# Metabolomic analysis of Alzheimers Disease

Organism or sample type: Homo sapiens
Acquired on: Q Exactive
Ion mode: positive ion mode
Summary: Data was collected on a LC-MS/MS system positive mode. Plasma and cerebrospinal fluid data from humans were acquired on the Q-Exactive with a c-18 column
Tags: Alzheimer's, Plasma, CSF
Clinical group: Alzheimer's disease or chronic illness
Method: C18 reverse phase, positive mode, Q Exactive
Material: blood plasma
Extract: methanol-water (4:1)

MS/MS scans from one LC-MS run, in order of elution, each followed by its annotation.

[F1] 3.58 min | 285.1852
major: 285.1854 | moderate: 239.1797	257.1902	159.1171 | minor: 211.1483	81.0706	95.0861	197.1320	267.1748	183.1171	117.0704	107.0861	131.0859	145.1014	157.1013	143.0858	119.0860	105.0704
Ion formula C19H25O2+; adduct and structure open.
Assigned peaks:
m/z 81.0706 C6H9+
m/z 95.0861 C7H11+
m/z 105.0704 C8H9+
m/z 107.0861 C8H11+
m/z 117.0704 C9H9+
m/z 119.0860 C9H11+
m/z 131.0859 C10H11+
m/z 143.0858 C11H11+
m/z 145.1014 C11H13+
m/z 157.1013 C12H13+
m/z 159.1171 C12H15+
m/z 183.1171 C14H15+
m/z 211.1483 C16H19+
m/z 239.1797 C18H23+
m/z 257.1902 C18H25O+
m/z 267.1748 C19H23O+
m/z 285.1854 C19H25O2+ (precursor)

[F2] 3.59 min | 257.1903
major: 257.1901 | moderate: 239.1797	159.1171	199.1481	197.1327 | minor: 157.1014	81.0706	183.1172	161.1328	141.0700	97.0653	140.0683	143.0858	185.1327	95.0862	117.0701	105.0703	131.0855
Ion formula C18H25O+; adduct and structure open.
Assigned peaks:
m/z 81.0706 C6H9+
m/z 95.0862 C7H11+
m/z 97.0653 C6H9O+
m/z 105.0703 C8H9+
m/z 117.0701 C9H9+
m/z 131.0855 C10H11+
m/z 141.0700 C11H9+
m/z 143.0858 C11H11+
m/z 157.1014 C12H13+
m/z 159.1171 C12H15+
m/z 161.1328 C12H17+
m/z 183.1172 C14H15+
m/z 185.1327 C14H17+
m/z 197.1327 C15H17+
m/z 199.1481 C15H19+
m/z 239.1797 C18H23+
m/z 257.1901 C18H25O+ (precursor)
Chance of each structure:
CC12CCC3=C4CCCCC4(O)CCC3C1CCC2=O as [M+H-H2O]+, p=9%
CC12CCC3=C4CCCC=C4CCC3C1CCC2=O as [M+H]+, p=6%
19-Nordehydroepiandrosterone, CC12CCC3C4CCC(O)CC4=CCC3C1CCC2=O as [M+H-H2O]+, p=5%
other, p=80%

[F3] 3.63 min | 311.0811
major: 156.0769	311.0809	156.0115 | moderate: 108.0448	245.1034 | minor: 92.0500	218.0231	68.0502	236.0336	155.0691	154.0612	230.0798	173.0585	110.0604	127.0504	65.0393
Putatively Sulfadimethoxine (C12H14N4O4S, [M+H]+): COc1cc(NS(=O)(=O)c2ccc(N)cc2)nc(OC)n1 Alternative with the same formula: Sulfadoxine (COc1ncnc(NS(=O)(=O)c2ccc(N)cc2)c1OC). Belongs to Benzenoids / Benzene and substituted derivatives.
Assigned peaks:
m/z 65.0393 C5H5+
m/z 92.0500 C6H6N+
m/z 108.0448 C6H6NO+
m/z 110.0604 C6H8NO+
m/z 127.0504 C5H7N2O2+
m/z 154.0612 C6H8N3O2+
m/z 156.0115 C6H6NO2S+
m/z 156.0769 C6H10N3O2+
m/z 218.0231 C6H8N3O4S+
m/z 245.1034 C12H13N4O2+
m/z 311.0809 C12H15N4O4S+ (precursor)

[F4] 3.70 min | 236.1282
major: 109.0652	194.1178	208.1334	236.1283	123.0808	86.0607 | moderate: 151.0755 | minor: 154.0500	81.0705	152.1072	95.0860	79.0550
Ion formula C13H18NO3+; adduct and structure open.
Assigned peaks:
m/z 81.0705 C6H9+
m/z 86.0607 C4H8NO+
m/z 109.0652 C7H9O+
m/z 123.0808 C8H11O+
m/z 151.0755 C9H11O2+
m/z 152.1072 C9H14NO+
m/z 154.0500 C7H8NO3+
m/z 194.1178 C11H16NO2+
m/z 208.1334 C12H18NO2+
m/z 236.1283 C13H18NO3+ (precursor)
Chance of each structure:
4-(7,9-dioxo-8-azaspiro[4.5]decan-8-yl)butanoic acid, O=C(O)CCCN1C(=O)CC2(CCCC2)CC1=O as [M+H-H2O]+, p=37%
O=C(O)CC1(CC(=O)N2CCCC2=O)CCCC1 as [M+H-H2O]+ (in silico), p=7%
O=C(O)CCCNC(=O)CC1(CC(=O)O)CCCC1 as [M+H-2H2O]+, p=6%
other, p=50%

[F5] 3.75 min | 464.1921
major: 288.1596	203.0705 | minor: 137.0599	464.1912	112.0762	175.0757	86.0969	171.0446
Ion C23H30NO9+, likely [M+H]+ of C23H29NO9; structure open. Class: Organooxygen compounds.
Assigned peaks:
m/z 112.0762 C6H10NO+
m/z 137.0599 C8H9O2+
m/z 203.0705 C12H11O3+
m/z 288.1596 C17H22NO3+
m/z 464.1912 C23H30NO9+ (precursor)
Chance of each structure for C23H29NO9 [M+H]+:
COc1cc(C=CC=CC(=O)N2CCCCC2)ccc1OC1OC(C(=O)O)C(O)C(O)C1O (in silico), p=21%
COc1ccc(C=CC=CC(=O)N2CCCCC2)cc1OC1OC(C(=O)O)C(O)C(O)C1O (in silico), p=3%
other, p=76%

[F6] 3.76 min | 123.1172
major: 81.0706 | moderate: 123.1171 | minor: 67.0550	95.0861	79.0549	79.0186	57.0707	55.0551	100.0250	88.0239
Ion formula C9H15+; adduct and structure open.
Assigned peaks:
m/z 57.0707 C4H9+
m/z 67.0550 C5H7+
m/z 79.0549 C6H7+
m/z 81.0706 C6H9+
m/z 95.0861 C7H11+
m/z 123.1171 C9H15+ (precursor)

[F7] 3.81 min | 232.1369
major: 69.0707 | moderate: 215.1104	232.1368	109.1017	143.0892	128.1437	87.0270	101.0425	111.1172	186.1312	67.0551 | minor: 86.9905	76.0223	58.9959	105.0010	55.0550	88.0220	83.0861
Ion C11H22NO2S+, likely [M+H]+ of C11H21NO2S; structure open. Class: Carboxylic acids and derivatives.
Assigned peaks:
m/z 55.0550 C4H7+
m/z 58.9959 C2H3S+
m/z 67.0551 C5H7+
m/z 69.0707 C5H9+
m/z 76.0223 C2H6NS+
m/z 83.0861 C6H11+
m/z 86.9905 C3H3OS+
m/z 87.0270 C4H7S+
m/z 88.0220 C3H6NS+
m/z 101.0425 C5H9S+
m/z 105.0010 C3H5O2S+
m/z 109.1017 C8H13+
m/z 111.1172 C8H15+
m/z 128.1437 C8H18N+
m/z 143.0892 C8H15S+
m/z 186.1312 C10H20NS+
m/z 215.1104 C11H19O2S+
m/z 232.1368 C11H22NO2S+ (precursor)
Chance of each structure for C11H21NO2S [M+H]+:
2-heptan-3-yl-1,3-thiazolidine-4-carboxylic acid, CCCCC(CC)C1NC(C(=O)O)CS1, p=29%
2-heptyl-1,3-thiazolidine-4-carboxylic acid, CCCCCCCC1NC(C(=O)O)CS1, p=18%
CCCCCC(C)C1NC(C(=O)O)CS1 (in silico), p=3%
other, p=50%

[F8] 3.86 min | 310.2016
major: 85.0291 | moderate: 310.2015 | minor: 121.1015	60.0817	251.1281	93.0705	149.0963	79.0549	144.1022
CAR 10:3, C17H27NO4, [M+H]+; acylcarnitine by its class-specific fragments.
Assigned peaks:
m/z 60.0817 C3H10N+
m/z 85.0291 C4H5O2+
m/z 93.0705 C7H9+
m/z 121.1015 C9H13+
m/z 149.0963 C10H13O+
m/z 251.1281 C14H19O4+
m/z 310.2015 C17H28NO4+ (precursor)

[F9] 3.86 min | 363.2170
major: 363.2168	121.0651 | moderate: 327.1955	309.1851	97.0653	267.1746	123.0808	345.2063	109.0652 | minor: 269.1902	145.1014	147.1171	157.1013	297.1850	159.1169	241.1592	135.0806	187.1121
Neutral formula C21H30O5 ([M+H]+); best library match Hydrocortisone, SMILES CC12CCC(=O)C=C1CCC1C2C(O)CC2(C)C1CCC2(O)C(=O)CO. Class: Lipids and lipid-like molecules > Steroids and steroid derivatives.
Assigned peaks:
m/z 97.0653 C6H9O+
m/z 109.0652 C7H9O+
m/z 121.0651 C8H9O+
m/z 123.0808 C8H11O+
m/z 135.0806 C9H11O+
m/z 145.1014 C11H13+
m/z 147.1171 C11H15+
m/z 157.1013 C12H13+
m/z 159.1169 C12H15+
m/z 187.1121 C13H15O+
m/z 241.1592 C17H21O+
m/z 267.1746 C19H23O+
m/z 269.1902 C19H25O+
m/z 363.2168 C21H31O5+ (precursor)

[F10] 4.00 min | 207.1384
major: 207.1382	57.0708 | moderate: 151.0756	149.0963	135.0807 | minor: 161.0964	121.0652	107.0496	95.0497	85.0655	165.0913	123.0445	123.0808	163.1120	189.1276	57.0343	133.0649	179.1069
Ion C13H19O2+, likely [M+H]+ of C13H18O2; structure open.
Assigned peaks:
m/z 57.0343 C3H5O+
m/z 57.0708 C4H9+
m/z 85.0655 C5H9O+
m/z 95.0497 C6H7O+
m/z 107.0496 C7H7O+
m/z 121.0652 C8H9O+
m/z 123.0445 C7H7O2+
m/z 123.0808 C8H11O+
m/z 133.0649 C9H9O+
m/z 135.0807 C9H11O+
m/z 149.0963 C10H13O+
m/z 151.0756 C9H11O2+
m/z 161.0964 C11H13O+
m/z 163.1120 C11H15O+
m/z 165.0913 C10H13O2+
m/z 179.1069 C11H15O2+
m/z 189.1276 C13H17O+
m/z 207.1382 C13H19O2+ (precursor)

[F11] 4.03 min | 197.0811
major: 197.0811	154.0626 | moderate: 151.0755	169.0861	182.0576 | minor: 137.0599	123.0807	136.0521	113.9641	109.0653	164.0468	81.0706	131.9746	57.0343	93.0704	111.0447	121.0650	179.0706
Ion C10H13O4+, likely [M+H]+ of C10H12O4; structure open.
Assigned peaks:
m/z 57.0343 C3H5O+
m/z 81.0706 C6H9+
m/z 93.0704 C7H9+
m/z 109.0653 C7H9O+
m/z 111.0447 C6H7O2+
m/z 121.0650 C8H9O+
m/z 123.0807 C8H11O+
m/z 136.0521 C8H8O2+•
m/z 137.0599 C8H9O2+
m/z 151.0755 C9H11O2+
m/z 154.0626 C8H10O3+•
m/z 169.0861 C9H13O3+
m/z 179.0706 C10H11O3+
m/z 182.0576 C9H10O4+•
m/z 197.0811 C10H13O4+ (precursor)
Chance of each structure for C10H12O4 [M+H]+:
2,6-dimethoxy-3,5-dimethylcyclohexa-2,5-diene-1,4-dione, COC1=C(C)C(=O)C(C)=C(OC)C1=O, p=7%
Aurantiogliocladin, COC1=C(OC)C(=O)C(C)=C(C)C1=O, p=5%
4,5-dimethoxy-3,6-dimethylcyclohexa-3,5-diene-1,2-dione, COC1=C(C)C(=O)C(=O)C(C)=C1OC, p=4%
other, p=84%

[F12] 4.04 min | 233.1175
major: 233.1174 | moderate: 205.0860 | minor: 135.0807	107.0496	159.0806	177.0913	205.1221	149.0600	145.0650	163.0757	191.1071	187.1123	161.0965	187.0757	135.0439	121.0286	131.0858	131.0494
Ion formula C14H17O3+; adduct and structure open.
Assigned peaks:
m/z 107.0496 C7H7O+
m/z 121.0286 C7H5O2+
m/z 131.0494 C9H7O+
m/z 131.0858 C10H11+
m/z 135.0439 C8H7O2+
m/z 135.0807 C9H11O+
m/z 145.0650 C10H9O+
m/z 149.0600 C9H9O2+
m/z 159.0806 C11H11O+
m/z 161.0965 C11H13O+
m/z 163.0757 C10H11O2+
m/z 177.0913 C11H13O2+
m/z 187.0757 C12H11O2+
m/z 187.1123 C13H15O+
m/z 191.1071 C12H15O2+
m/z 205.0860 C12H13O3+
m/z 233.1174 C14H17O3+ (precursor)

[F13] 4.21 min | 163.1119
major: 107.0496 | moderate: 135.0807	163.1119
Ion formula C11H15O+; adduct and structure open.
Assigned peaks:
m/z 107.0496 C7H7O+
m/z 135.0807 C9H11O+
m/z 163.1119 C11H15O+ (precursor)
Chance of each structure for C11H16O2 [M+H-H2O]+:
1-(4-ethoxyphenyl)propan-1-ol, CCOc1ccc(C(O)CC)cc1, p=14%
other, p=86%

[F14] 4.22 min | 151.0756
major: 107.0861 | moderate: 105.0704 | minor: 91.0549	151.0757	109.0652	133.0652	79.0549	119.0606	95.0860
Ion C9H11O2+, likely [M+H]+ of C9H10O2; structure open. Class: Benzene and substituted derivatives.
Assigned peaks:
m/z 91.0549 C7H7+
m/z 105.0704 C8H9+
m/z 107.0861 C8H11+
m/z 109.0652 C7H9O+
m/z 133.0652 C9H9O+
m/z 151.0757 C9H11O2+ (precursor)
Chance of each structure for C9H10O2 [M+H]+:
3,4-Dimethylbenzoic acid, Cc1ccc(C(=O)O)cc1C, p=23%
Hydrocinnamic acid, O=C(O)CCc1ccccc1, p=9%
3,5-dimethylbenzoic acid, Cc1cc(C)cc(C(=O)O)c1, p=8%
2,3-dimethylbenzoic acid, Cc1cccc(C(=O)O)c1C, p=7%
2,4-dimethylbenzoic acid, Cc1ccc(C(=O)O)c(C)c1, p=5%
other, p=48%

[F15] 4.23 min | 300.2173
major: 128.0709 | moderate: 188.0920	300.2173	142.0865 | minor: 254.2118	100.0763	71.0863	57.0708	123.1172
Ion C16H30NO4+, likely [M+H]+ of C16H29NO4; structure open. Class: Carboxylic acids and derivatives.
Assigned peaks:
m/z 71.0863 C5H11+
m/z 100.0763 C5H10NO+
m/z 128.0709 C6H10NO2+
m/z 142.0865 C7H12NO2+
m/z 188.0920 C8H14NO4+
m/z 254.2118 C15H28NO2+
m/z 300.2173 C16H30NO4+ (precursor)
Chance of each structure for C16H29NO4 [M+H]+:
4-(2-ethylhexoxy)-4-oxo-2-pyrrolidin-1-ylbutanoic acid, CCCCC(CC)COC(=O)CC(C(=O)O)N1CCCC1, p=22%
CCCCC(CC)COC(=O)CCN1CCCC1C(=O)O (in silico), p=8%
other, p=70%

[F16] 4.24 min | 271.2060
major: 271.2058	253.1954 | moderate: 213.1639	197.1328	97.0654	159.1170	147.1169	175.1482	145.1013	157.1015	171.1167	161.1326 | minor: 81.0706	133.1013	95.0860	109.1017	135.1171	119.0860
Ion formula C19H27O+; adduct and structure open. Class: Steroids and steroid derivatives.
Assigned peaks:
m/z 81.0706 C6H9+
m/z 95.0860 C7H11+
m/z 97.0654 C6H9O+
m/z 109.1017 C8H13+
m/z 119.0860 C9H11+
m/z 133.1013 C10H13+
m/z 135.1171 C10H15+
m/z 145.1013 C11H13+
m/z 147.1169 C11H15+
m/z 157.1015 C12H13+
m/z 159.1170 C12H15+
m/z 161.1326 C12H17+
m/z 171.1167 C13H15+
m/z 175.1482 C13H19+
m/z 197.1328 C15H17+
m/z 213.1639 C16H21+
m/z 253.1954 C19H25+
m/z 271.2058 C19H27O+ (precursor)
Chance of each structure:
Dehydroepiandrosterone, CC12CCC3C(CC=C4CC(O)CCC43C)C1CCC2=O as [M+H-H2O]+, p=30%
CC12CCCC=C1CCC1C2=CCC2(C)C(=O)CCC12 as [M+H]+, p=7%
CC12CCC3C(C(O)C=C4CCCCC43C)C1CCC2=O as [M+H-H2O]+, p=5%
CC12CCC3C(CC=C4CCCC(O)C43C)C1CCC2=O as [M+H-H2O]+, p=4%
CC12CCC3C(CC=C4CCC(O)CC43C)C1CCC2=O as [M+H-H2O]+, p=3%
other, p=51%

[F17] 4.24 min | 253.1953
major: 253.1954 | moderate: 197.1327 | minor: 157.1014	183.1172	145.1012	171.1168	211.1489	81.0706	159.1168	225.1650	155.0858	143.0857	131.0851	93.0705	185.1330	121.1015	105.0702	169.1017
Ion formula C19H25+; adduct and structure open.
Assigned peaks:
m/z 81.0706 C6H9+
m/z 93.0705 C7H9+
m/z 105.0702 C8H9+
m/z 121.1015 C9H13+
m/z 131.0851 C10H11+
m/z 143.0857 C11H11+
m/z 145.1012 C11H13+
m/z 155.0858 C12H11+
m/z 157.1014 C12H13+
m/z 159.1168 C12H15+
m/z 169.1017 C13H13+
m/z 171.1168 C13H15+
m/z 183.1172 C14H15+
m/z 185.1330 C14H17+
m/z 197.1327 C15H17+
m/z 211.1489 C16H19+
m/z 225.1650 C17H21+
m/z 253.1954 C19H25+ (precursor)

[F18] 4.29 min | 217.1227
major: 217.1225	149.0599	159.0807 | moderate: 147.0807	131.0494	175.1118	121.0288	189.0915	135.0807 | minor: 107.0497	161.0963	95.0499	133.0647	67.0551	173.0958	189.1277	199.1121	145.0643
Ion formula C14H17O2+; adduct and structure open.
Assigned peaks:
m/z 67.0551 C5H7+
m/z 95.0499 C6H7O+
m/z 107.0497 C7H7O+
m/z 121.0288 C7H5O2+
m/z 131.0494 C9H7O+
m/z 133.0647 C9H9O+
m/z 135.0807 C9H11O+
m/z 147.0807 C10H11O+
m/z 149.0599 C9H9O2+
m/z 159.0807 C11H11O+
m/z 161.0963 C11H13O+
m/z 173.0958 C12H13O+
m/z 175.1118 C12H15O+
m/z 189.0915 C12H13O2+
m/z 217.1225 C14H17O2+ (precursor)

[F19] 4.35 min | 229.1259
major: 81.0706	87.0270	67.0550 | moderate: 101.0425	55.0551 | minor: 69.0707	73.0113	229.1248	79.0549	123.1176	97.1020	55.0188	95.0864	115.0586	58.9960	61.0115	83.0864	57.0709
Ion formula C12H21O2S+; adduct and structure open.
Assigned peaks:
m/z 55.0188 C3H3O+
m/z 55.0551 C4H7+
m/z 67.0550 C5H7+
m/z 69.0707 C5H9+
m/z 73.0113 C3H5S+
m/z 79.0549 C6H7+
m/z 81.0706 C6H9+
m/z 87.0270 C4H7S+
m/z 95.0864 C7H11+
m/z 97.1020 C7H13+
m/z 101.0425 C5H9S+
m/z 123.1176 C9H15+
m/z 229.1248 C12H21O2S+ (precursor)

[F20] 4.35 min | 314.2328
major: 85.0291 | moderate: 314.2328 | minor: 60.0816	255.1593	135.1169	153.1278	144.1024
C17H32NO4, seen as [M]+: CAR 10:1. Double-bond position and branching are not determined. Class: acylcarnitine.
Assigned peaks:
m/z 60.0816 C3H10N+
m/z 85.0291 C4H5O2+
m/z 135.1169 C10H15+
m/z 153.1278 C10H17O+
m/z 255.1593 C14H23O4+
m/z 314.2328 C17H32NO4+ (precursor)

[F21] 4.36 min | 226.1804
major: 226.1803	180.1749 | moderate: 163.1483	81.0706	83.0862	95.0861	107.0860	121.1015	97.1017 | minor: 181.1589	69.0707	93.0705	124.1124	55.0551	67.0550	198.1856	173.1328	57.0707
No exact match. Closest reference: FA 13:1;O2 ([M+H-H2O]+ 227.1642), shifted by -0.9840 (+HN -O). (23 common, 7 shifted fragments) Ion formula C13H24NO2+. Likely change: O replaced by NH (such as acid to amide). Treat the relationship as a lead only.
Assigned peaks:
m/z 55.0551 C4H7+
m/z 57.0707 C4H9+
m/z 67.0550 C5H7+
m/z 69.0707 C5H9+
m/z 81.0706 C6H9+
m/z 83.0862 C6H11+
m/z 93.0705 C7H9+
m/z 95.0861 C7H11+
m/z 97.1017 C7H13+
m/z 107.0860 C8H11+
m/z 121.1015 C9H13+
m/z 124.1124 C8H14N+
m/z 163.1483 C12H19+
m/z 180.1749 C12H22N+
m/z 181.1589 C12H21O+
m/z 226.1803 C13H24NO2+ (precursor)

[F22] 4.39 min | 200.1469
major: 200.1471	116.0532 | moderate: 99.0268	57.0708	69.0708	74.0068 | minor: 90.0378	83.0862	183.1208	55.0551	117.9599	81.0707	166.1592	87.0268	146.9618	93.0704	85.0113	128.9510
Ion formula C11H22NS+; adduct and structure open.
Assigned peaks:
m/z 55.0551 C4H7+
m/z 57.0708 C4H9+
m/z 69.0708 C5H9+
m/z 74.0068 C2H4NS+
m/z 81.0707 C6H9+
m/z 83.0862 C6H11+
m/z 85.0113 C4H5S+
m/z 87.0268 C4H7S+
m/z 90.0378 C3H8NS+
m/z 93.0704 C7H9+
m/z 99.0268 C5H7S+
m/z 116.0532 C5H10NS+
m/z 166.1592 C11H20N+
m/z 183.1208 C11H19S+
m/z 200.1471 C11H22NS+ (precursor)

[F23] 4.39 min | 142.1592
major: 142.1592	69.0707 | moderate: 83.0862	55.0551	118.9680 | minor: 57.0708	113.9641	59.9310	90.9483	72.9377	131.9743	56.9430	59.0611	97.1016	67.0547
Ion formula C9H20N+; adduct and structure open.
Assigned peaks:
m/z 55.0551 C4H7+
m/z 57.0708 C4H9+
m/z 69.0707 C5H9+
m/z 83.0862 C6H11+
m/z 142.1592 C9H20N+ (precursor)

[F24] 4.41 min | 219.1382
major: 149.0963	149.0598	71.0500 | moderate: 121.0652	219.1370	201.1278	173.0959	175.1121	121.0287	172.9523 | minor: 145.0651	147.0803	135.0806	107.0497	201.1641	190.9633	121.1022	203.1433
Ion formula C14H19O2+; adduct and structure open.
Assigned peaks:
m/z 71.0500 C4H7O+
m/z 107.0497 C7H7O+
m/z 121.0287 C7H5O2+
m/z 121.0652 C8H9O+
m/z 121.1022 C9H13+
m/z 135.0806 C9H11O+
m/z 145.0651 C10H9O+
m/z 147.0803 C10H11O+
m/z 149.0598 C9H9O2+
m/z 149.0963 C10H13O+
m/z 173.0959 C12H13O+
m/z 175.1121 C12H15O+
m/z 201.1278 C14H17O+
m/z 219.1370 C14H19O2+ (precursor)
Chance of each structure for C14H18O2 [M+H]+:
3-(4-ethoxyphenyl)-2,2-dimethylcyclobutan-1-one, CCOc1ccc(C2CC(=O)C2(C)C)cc1, p=17%
other, p=83%

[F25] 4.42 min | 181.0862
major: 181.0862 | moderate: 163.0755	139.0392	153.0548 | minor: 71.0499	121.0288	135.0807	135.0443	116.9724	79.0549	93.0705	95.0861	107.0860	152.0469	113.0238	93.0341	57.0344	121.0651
Ion C10H13O3+, likely [M+H]+ of C10H12O3; structure open.
Assigned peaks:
m/z 57.0344 C3H5O+
m/z 71.0499 C4H7O+
m/z 79.0549 C6H7+
m/z 93.0341 C6H5O+
m/z 93.0705 C7H9+
m/z 95.0861 C7H11+
m/z 107.0860 C8H11+
m/z 113.0238 C5H5O3+
m/z 121.0288 C7H5O2+
m/z 121.0651 C8H9O+
m/z 135.0443 C8H7O2+
m/z 135.0807 C9H11O+
m/z 139.0392 C7H7O3+
m/z 152.0469 C8H8O3+•
m/z 153.0548 C8H9O3+
m/z 163.0755 C10H11O2+
m/z 181.0862 C10H13O3+ (precursor)
Chance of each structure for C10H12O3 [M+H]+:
1-(2,4-Dihydroxyphenyl)-1-butanone, CCCC(=O)c1ccc(O)cc1O, p=7%
4-hydroxy-6-[(E)-pent-1-enyl]pyran-2-one, CCCC=Cc1cc(O)cc(=O)o1, p=5%
other, p=88%

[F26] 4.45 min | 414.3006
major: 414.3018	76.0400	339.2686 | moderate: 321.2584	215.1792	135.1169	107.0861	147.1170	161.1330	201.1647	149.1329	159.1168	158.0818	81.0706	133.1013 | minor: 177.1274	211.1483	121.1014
Level 2: Glycoursodeoxycholic acid | C26H43NO5 | [M+H-2H2O]+ | CC(CCC(=O)NCC(=O)O)C1CCC2C3C(O)CC4CC(O)CCC4(C)C3CCC12C The spectrum does not separate it from glycodeoxycholic acid (CC(CCC(=O)NCC(=O)O)C1CCC2C3CCC4CC(O)CCC4(C)C3CC(O)C12C). (Lipids and lipid-like molecules / Steroids and steroid derivatives).
Assigned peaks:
m/z 76.0400 C2H6NO2+
m/z 81.0706 C6H9+
m/z 107.0861 C8H11+
m/z 121.1014 C9H13+
m/z 133.1013 C10H13+
m/z 135.1169 C10H15+
m/z 147.1170 C11H15+
m/z 149.1329 C11H17+
m/z 158.0818 C7H12NO3+
m/z 159.1168 C12H15+
m/z 161.1330 C12H17+
m/z 177.1274 C12H17O+
m/z 201.1647 C15H21+
m/z 211.1483 C16H19+
m/z 321.2584 C24H33+
m/z 339.2686 C24H35O+
m/z 414.3018 C26H40NO3+ (precursor)

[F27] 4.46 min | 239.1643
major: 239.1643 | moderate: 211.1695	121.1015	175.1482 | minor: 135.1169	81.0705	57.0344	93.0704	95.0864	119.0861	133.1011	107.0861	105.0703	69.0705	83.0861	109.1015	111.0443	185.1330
Ion formula C14H23O3+; adduct and structure open.
Assigned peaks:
m/z 57.0344 C3H5O+
m/z 69.0705 C5H9+
m/z 81.0705 C6H9+
m/z 83.0861 C6H11+
m/z 93.0704 C7H9+
m/z 95.0864 C7H11+
m/z 105.0703 C8H9+
m/z 107.0861 C8H11+
m/z 109.1015 C8H13+
m/z 111.0443 C6H7O2+
m/z 119.0861 C9H11+
m/z 121.1015 C9H13+
m/z 133.1011 C10H13+
m/z 135.1169 C10H15+
m/z 175.1482 C13H19+
m/z 185.1330 C14H17+
m/z 211.1695 C13H23O2+
m/z 239.1643 C14H23O3+ (precursor)

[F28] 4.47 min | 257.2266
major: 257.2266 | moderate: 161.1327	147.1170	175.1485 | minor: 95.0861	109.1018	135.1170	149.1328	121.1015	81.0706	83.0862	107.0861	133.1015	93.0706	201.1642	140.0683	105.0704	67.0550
Ion formula C19H29+; adduct and structure open. Class: Steroids and steroid derivatives.
Assigned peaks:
m/z 67.0550 C5H7+
m/z 81.0706 C6H9+
m/z 83.0862 C6H11+
m/z 93.0706 C7H9+
m/z 95.0861 C7H11+
m/z 105.0704 C8H9+
m/z 107.0861 C8H11+
m/z 109.1018 C8H13+
m/z 121.1015 C9H13+
m/z 133.1015 C10H13+
m/z 135.1170 C10H15+
m/z 147.1170 C11H15+
m/z 149.1328 C11H17+
m/z 161.1327 C12H17+
m/z 175.1485 C13H19+
m/z 201.1642 C15H21+
m/z 257.2266 C19H29+ (precursor)
Chance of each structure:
Androstane-3,17-diol, CC12CCC3C(CCC4CC(O)CCC43C)C1CCC2O as [M+H-2H2O]+, p=11%
CC12CCCC1C1CC=C3CC(O)CCC3(C)C1CC2 as [M+H-H2O]+, p=9%
CC12CCCC=C1CCC1C2CCC2(C)C(O)CCC12 as [M+H-H2O]+, p=9%
other, p=71%

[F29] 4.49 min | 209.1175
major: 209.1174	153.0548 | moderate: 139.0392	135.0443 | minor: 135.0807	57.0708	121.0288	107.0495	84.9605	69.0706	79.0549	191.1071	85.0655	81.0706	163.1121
Ion formula C12H17O3+; adduct and structure open.
Assigned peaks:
m/z 57.0708 C4H9+
m/z 107.0495 C7H7O+
m/z 121.0288 C7H5O2+
m/z 135.0443 C8H7O2+
m/z 135.0807 C9H11O+
m/z 139.0392 C7H7O3+
m/z 153.0548 C8H9O3+
m/z 209.1174 C12H17O3+ (precursor)
